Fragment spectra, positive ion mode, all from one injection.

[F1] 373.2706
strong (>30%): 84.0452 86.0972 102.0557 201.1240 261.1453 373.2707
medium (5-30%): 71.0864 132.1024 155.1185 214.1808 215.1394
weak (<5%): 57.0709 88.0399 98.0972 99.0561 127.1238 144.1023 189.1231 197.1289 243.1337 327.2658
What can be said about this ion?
C19H37N2O5+; most likely C19H36N2O5 as [M+H]+. No structure assigned. Class: Carboxylic acids and derivatives. Confidence 0.99. Observed at 7.8 min.
Assigned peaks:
  57.0709 C4H9+
  71.0864 C5H11+
  84.0452 C4H6NO+
  86.0972 C5H12N+
  98.0972 C6H12N+
  102.0557 C4H8NO2+
  132.1024 C6H14NO2+
  144.1023 C7H14NO2+
  155.1185 C8H15N2O+
  201.1240 C9H17N2O3+ (loss of C10H20O2)
  214.1808 C12H24NO2+ (loss of C7H13NO3)
  215.1394 C10H19N2O3+ (loss of C9H18O2)
  261.1453 C11H21N2O5+ (loss of C8H16)
  373.2707 C19H37N2O5+ (precursor)

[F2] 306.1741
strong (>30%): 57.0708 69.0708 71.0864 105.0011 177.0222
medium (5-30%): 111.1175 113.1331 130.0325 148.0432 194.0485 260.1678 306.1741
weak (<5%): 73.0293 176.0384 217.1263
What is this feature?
The ion is C14H28NO4S+. Class: Carboxylic acids and derivatives. Confidence 1.00. Observed at 7.8 min.
Assigned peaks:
  57.0708 C4H9+
  69.0708 C5H9+
  71.0864 C5H11+
  105.0011 C3H5O2S+
  111.1175 C8H15+ (loss of C6H13NO4S)
  113.1331 C8H17+ (loss of C6H11NO4S)
  130.0325 C5H8NOS+ (loss of C9H20O3)
  148.0432 C5H10NO2S+ (loss of C9H18O2)
  176.0384 C6H10NO3S+ (loss of C8H18O)
  177.0222 C6H9O4S+ (loss of C8H19N)
  194.0485 C6H12NO4S+ (loss of C8H16)
  217.1263 C11H21O2S+ (loss of C3H7NO2)
  260.1678 C13H26NO2S+ (loss of CH2O2)
  306.1741 C14H28NO4S+ (precursor)

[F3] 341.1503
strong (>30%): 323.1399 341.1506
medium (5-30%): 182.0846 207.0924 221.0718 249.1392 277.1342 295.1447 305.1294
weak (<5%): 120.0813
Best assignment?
C19H21N2O4+; most likely C19H20N2O4 as [M+H]+. No structure assigned. Confidence 0.98. Observed at 7.3 min.
Possible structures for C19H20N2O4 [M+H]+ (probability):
  Nonocarboline C, CC(C)(O)CCCC(=O)c1nc(C(=O)O)cc2c1[nH]c1ccccc12, p=0.07
  Nonocarboline D, CC(O)CCCCC(=O)c1nc(C(=O)O)cc2c1[nH]c1ccccc12, p=0.07
  something else, p=0.86
Assigned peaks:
  207.0924 C14H11N2+ (loss of C5H10O4)
  221.0718 C14H9N2O+ (loss of C5H12O3)
  249.1392 C17H17N2+ (loss of C2H4O4)
  277.1342 C18H17N2O+ (loss of CH2O2 + H2O)
  295.1447 C18H19N2O2+ (loss of CH2O2)
  305.1294 C19H17N2O2+ (loss of 2 H2O)
  323.1399 C19H19N2O3+ (loss of H2O)
  341.1506 C19H21N2O4+ (precursor)

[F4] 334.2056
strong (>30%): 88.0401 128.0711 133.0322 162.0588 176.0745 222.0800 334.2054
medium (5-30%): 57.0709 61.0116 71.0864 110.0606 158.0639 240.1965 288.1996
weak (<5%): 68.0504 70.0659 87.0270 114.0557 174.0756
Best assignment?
C16H32NO4S+; most likely C16H31NO4S as [M+H]+. No structure assigned. Class: Carboxylic acids and derivatives. Confidence 0.99. Observed at 8.2 min.
Assigned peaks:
  57.0709 C4H9+
  61.0116 C2H5S+
  71.0864 C5H11+
  87.0270 C4H7S+
  88.0401 C3H6NO2+
  110.0606 C6H8NO+
  128.0711 C6H10NO2+
  133.0322 C5H9O2S+
  158.0639 C7H12NOS+ (loss of C9H20O3)
  162.0588 C6H12NO2S+ (loss of C10H20O2)
  176.0745 C7H14NO2S+ (loss of C9H18O2)
  222.0800 C8H16NO4S+ (loss of C8H16)
  240.1965 C14H26NO2+ (loss of C2H6O2S)
  288.1996 C15H30NO2S+ (loss of CH2O2)
  334.2054 C16H32NO4S+ (precursor)

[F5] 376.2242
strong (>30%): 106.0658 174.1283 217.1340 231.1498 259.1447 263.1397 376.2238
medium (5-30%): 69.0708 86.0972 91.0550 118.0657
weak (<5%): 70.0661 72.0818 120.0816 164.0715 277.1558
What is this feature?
Ion formula probably C20H30N3O4+. Class: Carboxylic acids and derivatives. Confidence 0.88. Observed at 6.8 min.
Assigned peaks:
  69.0708 C5H9+
  86.0972 C5H12N+
  91.0550 C7H7+
  106.0658 C7H8N+
  118.0657 C8H8N+
  174.1283 C12H16N+
  217.1340 C13H17N2O+ (loss of C7H13NO3)
  231.1498 C14H19N2O+ (loss of C6H11NO3)
  259.1447 C15H19N2O2+ (loss of C5H11NO2)
  263.1397 C14H19N2O3+ (loss of C6H11NO)
  376.2238 C20H30N3O4+ (precursor)

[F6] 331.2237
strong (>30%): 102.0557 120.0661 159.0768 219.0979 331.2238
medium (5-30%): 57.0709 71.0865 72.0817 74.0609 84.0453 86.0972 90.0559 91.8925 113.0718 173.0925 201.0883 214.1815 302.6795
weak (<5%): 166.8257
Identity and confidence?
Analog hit: a known compound | CCCCCC(CC)NC(CCOC(=O)CCC(=O)O)C(=O)O | [M+H]+ | delta -0.9840 | +HN -O. Ion C16H31N2O5+, neutral C16H30N2O5. Treat the relationship as a lead only. Observed at 6.8 min.
Assigned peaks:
  57.0709 C4H9+
  71.0865 C5H11+
  74.0609 C3H8NO+
  84.0453 C4H6NO+
  102.0557 C4H8NO2+
  120.0661 C4H10NO3+
  173.0925 C7H13N2O3+ (loss of C9H18O2)
  201.0883 C8H13N2O4+ (loss of C8H18O)
  214.1815 C12H24NO2+ (loss of C4H7NO3)
  219.0979 C8H15N2O5+ (loss of C8H16)
  331.2238 C16H31N2O5+ (precursor)

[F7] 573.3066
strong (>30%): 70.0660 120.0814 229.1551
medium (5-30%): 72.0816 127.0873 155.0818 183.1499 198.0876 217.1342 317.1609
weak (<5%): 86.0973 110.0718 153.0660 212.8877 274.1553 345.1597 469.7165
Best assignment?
C28H41N6O7+; most likely C28H40N6O7 as [M+H]+. No structure assigned. Confidence 0.96. Observed at 6.8 min.
Assigned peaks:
  70.0660 C4H8N+
  72.0816 C4H10N+
  86.0973 C5H12N+
  120.0814 C8H10N+
  127.0873 C6H11N2O+
  153.0660 C7H9N2O2+
  155.0818 C7H11N2O2+
  183.1499 C10H19N2O+
  198.0876 C8H12N3O3+
  217.1342 C13H17N2O+
  229.1551 C11H21N2O3+

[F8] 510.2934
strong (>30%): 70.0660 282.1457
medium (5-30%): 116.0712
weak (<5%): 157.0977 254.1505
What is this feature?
C24H40N5O7+; most likely C24H39N5O7 as [M+H]+. No structure assigned. Class: Polypeptides. Confidence 0.98. Observed at 7.1 min.
Possible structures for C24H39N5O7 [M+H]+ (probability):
  CCC(C)C(NC(=O)C1CCCN1C(=O)C(CO)NC(=O)C1CCCN1)C(=O)N1CCCC1C(=O)O (in silico), p=0.16
  CCC(C)C(NC(=O)C1CCCN1C(=O)C1CCCN1C(=O)C(N)CO)C(=O)N1CCCC1C(=O)O (in silico), p=0.05
  something else, p=0.79
Assigned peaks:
  70.0660 C4H8N+
  116.0712 C5H10NO2+
  157.0977 C7H13N2O2+
  282.1457 C13H20N3O4+

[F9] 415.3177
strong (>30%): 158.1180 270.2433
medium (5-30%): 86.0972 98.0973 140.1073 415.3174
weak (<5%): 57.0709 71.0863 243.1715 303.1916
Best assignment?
C22H43N2O5+; most likely C22H42N2O5 as [M+H]+. No structure assigned. Class: Carboxylic acids and derivatives. Confidence 0.97. Observed at 8.2 min.
Assigned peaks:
  86.0972 C5H12N+
  98.0973 C6H12N+
  140.1073 C8H14NO+
  158.1180 C8H16NO2+
  270.2433 C16H32NO2+ (loss of C6H11NO3)
  303.1916 C14H27N2O5+ (loss of C8H16)
  415.3174 C22H43N2O5+ (precursor)

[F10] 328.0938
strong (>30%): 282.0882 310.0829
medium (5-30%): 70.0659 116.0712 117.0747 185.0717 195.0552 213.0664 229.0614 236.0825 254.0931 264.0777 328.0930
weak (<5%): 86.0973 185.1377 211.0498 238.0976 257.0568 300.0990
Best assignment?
C16H14N3O5+; most likely C16H13N3O5 as [M+H]+. No structure assigned. Confidence 1.00. Observed at 7.9 min.
Assigned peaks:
  70.0659 C4H8N+
  185.0717 C11H9N2O+ (loss of C5H5NO4)
  195.0552 C12H7N2O+ (loss of C4H7NO4)
  213.0664 C12H9N2O2+ (loss of C4H5NO3)
  229.0614 C12H9N2O3+ (loss of C4H5NO2)
  236.0825 C14H10N3O+ (loss of C2H4O4)
  254.0931 C14H12N3O2+ (loss of C2H2O3)
  257.0568 C13H9N2O4+ (loss of C3H5NO)
  264.0777 C15H10N3O2+ (loss of CH2O2 + H2O)
  282.0882 C15H12N3O3+ (loss of CH2O2)
  300.0990 C15H14N3O4+ (loss of CO)
  310.0829 C16H12N3O4+ (loss of H2O)
  328.0930 C16H14N3O5+ (precursor)

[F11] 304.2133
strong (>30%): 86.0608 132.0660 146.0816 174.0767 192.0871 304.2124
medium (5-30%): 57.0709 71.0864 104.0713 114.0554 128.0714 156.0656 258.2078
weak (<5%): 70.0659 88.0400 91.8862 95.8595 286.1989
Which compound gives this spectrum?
C15H30NO5+; most likely C15H29NO5 as [M+H]+. No structure assigned. Class: Carboxylic acids and derivatives. Confidence 0.99. Observed at 7.4 min.
Assigned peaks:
  57.0709 C4H9+
  71.0864 C5H11+
  86.0608 C4H8NO+
  104.0713 C4H10NO2+
  114.0554 C5H8NO2+ (loss of C10H22O3)
  128.0714 C6H10NO2+ (loss of C9H20O3)
  132.0660 C5H10NO3+ (loss of C10H20O2)
  146.0816 C6H12NO3+ (loss of C9H18O2)
  156.0656 C7H10NO3+ (loss of C8H20O2)
  174.0767 C7H12NO4+ (loss of C8H18O)
  192.0871 C7H14NO5+ (loss of C8H16)
  258.2078 C14H28NO3+ (loss of CH2O2)
  304.2124 C15H30NO5+ (precursor)

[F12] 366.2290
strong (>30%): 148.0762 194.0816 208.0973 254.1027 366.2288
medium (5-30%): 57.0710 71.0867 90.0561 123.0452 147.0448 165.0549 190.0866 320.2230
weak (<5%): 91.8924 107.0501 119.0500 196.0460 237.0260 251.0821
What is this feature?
C20H32NO5+; most likely C20H31NO5 as [M+H]+. No structure assigned. Class: Carboxylic acids and derivatives. Confidence 0.97. Observed at 8.0 min.
Assigned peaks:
  57.0710 C4H9+
  71.0867 C5H11+
  90.0561 C3H8NO2+
  119.0500 C8H7O+
  123.0452 C7H7O2+
  147.0448 C9H7O2+
  148.0762 C9H10NO+
  165.0549 C9H9O3+
  190.0866 C11H12NO2+ (loss of C9H20O3)
  194.0816 C10H12NO3+ (loss of C10H20O2)
  208.0973 C11H14NO3+ (loss of C9H18O2)
  254.1027 C12H16NO5+ (loss of C8H16)
  320.2230 C19H30NO3+ (loss of CH2O2)
  366.2288 C20H32NO5+ (precursor)

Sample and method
Organism or sample type: Akkermansia muciniphila
Instrument: Q Exactive
Extract: methanol-water 1:1
Time: 18 h
Strain: ATCC BAA-835
Treatment: no chemical mixture (control)
Method: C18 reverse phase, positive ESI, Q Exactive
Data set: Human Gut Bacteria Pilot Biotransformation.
Tags: biotransformation, hamburger
